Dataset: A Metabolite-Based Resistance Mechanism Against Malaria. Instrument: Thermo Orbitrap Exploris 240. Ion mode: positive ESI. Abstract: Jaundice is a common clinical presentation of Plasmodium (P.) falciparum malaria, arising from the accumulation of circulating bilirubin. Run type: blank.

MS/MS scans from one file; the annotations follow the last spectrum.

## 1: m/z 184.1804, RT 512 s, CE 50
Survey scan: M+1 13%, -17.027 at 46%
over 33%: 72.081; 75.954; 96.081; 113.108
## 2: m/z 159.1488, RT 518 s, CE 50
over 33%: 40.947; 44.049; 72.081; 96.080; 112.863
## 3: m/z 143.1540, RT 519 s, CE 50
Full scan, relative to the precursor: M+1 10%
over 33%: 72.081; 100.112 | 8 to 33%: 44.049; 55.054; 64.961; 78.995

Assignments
1 (184.1804): The ion is C10H22N3+.
Annotated peaks: 72.081 C4H10N+ | 96.081 C6H10N+ | 113.108 C6H13N2+
2 (159.1488): The ion is C8H19N2O+.
Annotated peaks: 44.049 C2H6N+ | 72.081 C4H10N+ | 96.080 C6H10N+
3 (143.1540): The ion is C8H19N2+.
Annotated peaks: 44.049 C2H6N+ | 55.054 C4H7+ | 72.081 C4H10N+ | 100.112 C6H14N+
